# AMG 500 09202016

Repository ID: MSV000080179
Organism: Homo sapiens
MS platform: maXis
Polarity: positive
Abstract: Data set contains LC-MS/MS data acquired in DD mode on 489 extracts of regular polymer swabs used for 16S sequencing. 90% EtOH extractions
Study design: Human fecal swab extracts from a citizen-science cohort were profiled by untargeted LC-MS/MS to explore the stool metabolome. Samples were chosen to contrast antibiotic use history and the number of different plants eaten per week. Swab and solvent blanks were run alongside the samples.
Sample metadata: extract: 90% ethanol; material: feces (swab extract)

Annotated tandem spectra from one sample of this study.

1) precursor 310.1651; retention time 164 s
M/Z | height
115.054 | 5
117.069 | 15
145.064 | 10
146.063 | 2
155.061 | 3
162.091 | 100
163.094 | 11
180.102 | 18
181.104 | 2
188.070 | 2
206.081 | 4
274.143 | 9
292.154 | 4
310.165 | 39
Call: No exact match. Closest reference: Hopantenic acid, CC(C)(CO)C(O)C(=O)NCCCC(=O)O ([M+H]+ 234.1336), shifted by +76.0313 (+C6H4). That gives C16H23NO5 ([M+H]+). The scaffold is a hypothesis.
Fragment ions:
- 145.064 = C10H9O+
- 162.091 = C10H12NO+
- 180.102 = C10H14NO2+
- 274.143 = C16H20NO3+
- 292.154 = C16H22NO4+
- 310.165 = C16H24NO5+ (precursor)

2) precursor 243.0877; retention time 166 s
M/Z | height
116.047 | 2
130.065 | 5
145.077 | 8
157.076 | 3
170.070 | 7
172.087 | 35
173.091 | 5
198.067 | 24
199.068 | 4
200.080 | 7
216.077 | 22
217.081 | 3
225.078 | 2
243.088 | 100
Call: Neutral formula C12H10N4O2 ([M+H]+); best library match lumichrome, SMILES Cc1cc2nc3[nH]c(=O)[nH]c(=O)c3nc2cc1C. Stereochemistry is not determined. Belongs to Organoheterocyclic compounds > Pteridines and derivatives.
Fragment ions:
- 130.065 = C9H8N+
- 157.076 = C10H9N2+
- 170.070 = C10H8N3+
- 172.087 = C10H10N3+
- 200.080 = C11H10N3O+
- 243.088 = C12H11N4O2+ (precursor)

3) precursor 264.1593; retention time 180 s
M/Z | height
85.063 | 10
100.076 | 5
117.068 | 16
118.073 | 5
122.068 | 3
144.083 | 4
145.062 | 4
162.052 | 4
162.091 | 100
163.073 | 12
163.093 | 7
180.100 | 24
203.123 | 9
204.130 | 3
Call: Likely formula C15H21NO3 ([M+H]+, ion C15H22NO3+). Estimated probability 0.94.
Fragment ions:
- 100.076 = C5H10NO+
- 117.068 = C9H9+
- 162.091 = C10H12NO+

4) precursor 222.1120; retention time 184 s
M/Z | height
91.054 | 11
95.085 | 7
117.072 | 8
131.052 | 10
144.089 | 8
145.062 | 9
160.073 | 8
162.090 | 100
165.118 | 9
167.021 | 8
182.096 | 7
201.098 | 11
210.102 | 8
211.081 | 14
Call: Ion formula C12H16NO3+; adduct and structure open. Estimated probability 0.91.
Fragment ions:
- 91.054 = C7H7+
- 95.085 = C7H11+
- 162.090 = C10H12NO+

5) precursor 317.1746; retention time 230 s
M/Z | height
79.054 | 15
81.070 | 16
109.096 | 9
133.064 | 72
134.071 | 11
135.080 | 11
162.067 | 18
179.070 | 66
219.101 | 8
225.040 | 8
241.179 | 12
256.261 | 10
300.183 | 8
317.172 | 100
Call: Ion formula C19H25O4+; adduct and structure open. Estimated probability 0.97.
Fragment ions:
- 79.054 = C6H7+
- 81.070 = C6H9+
- 133.064 = C9H9O+
- 135.080 = C9H11O+
- 162.067 = C10H10O2+•
- 219.101 = C13H15O3+
- 317.172 = C19H25O4+ (precursor)

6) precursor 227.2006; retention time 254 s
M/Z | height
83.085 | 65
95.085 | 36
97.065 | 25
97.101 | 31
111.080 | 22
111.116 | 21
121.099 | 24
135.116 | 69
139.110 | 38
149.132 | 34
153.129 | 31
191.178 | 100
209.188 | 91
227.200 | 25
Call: Ion formula C14H27O2+; adduct and structure open. Estimated probability 1.00.
Fragment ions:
- 83.085 = C6H11+
- 95.085 = C7H11+
- 97.065 = C6H9O+
- 97.101 = C7H13+
- 111.080 = C7H11O+
- 111.116 = C8H15+
- 149.132 = C11H17+
- 191.178 = C14H23+
- 209.188 = C14H25O+
- 227.200 = C14H27O2+ (precursor)

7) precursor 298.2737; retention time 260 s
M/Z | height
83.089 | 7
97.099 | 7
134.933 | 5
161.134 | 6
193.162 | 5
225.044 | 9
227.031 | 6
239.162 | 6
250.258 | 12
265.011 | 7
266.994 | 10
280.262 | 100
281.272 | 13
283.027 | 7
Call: Ion formula C18H36NO2+; adduct and structure open. Estimated probability 0.99.
Fragment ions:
- 280.262 = C18H34NO+

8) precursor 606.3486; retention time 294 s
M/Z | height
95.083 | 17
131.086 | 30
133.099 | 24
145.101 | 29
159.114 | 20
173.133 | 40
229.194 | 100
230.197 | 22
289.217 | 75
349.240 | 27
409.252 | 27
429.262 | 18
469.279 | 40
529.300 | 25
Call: Likely formula C29H48O12 ([M+NH4]+, ion C29H52NO12+). Estimated probability 0.90.
Fragment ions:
- 131.086 = C10H11+
- 133.099 = C10H13+
- 145.101 = C11H13+
- 229.194 = C17H25+
- 429.262 = C26H37O5+
- 469.279 = C25H41O8+
- 529.300 = C27H45O10+
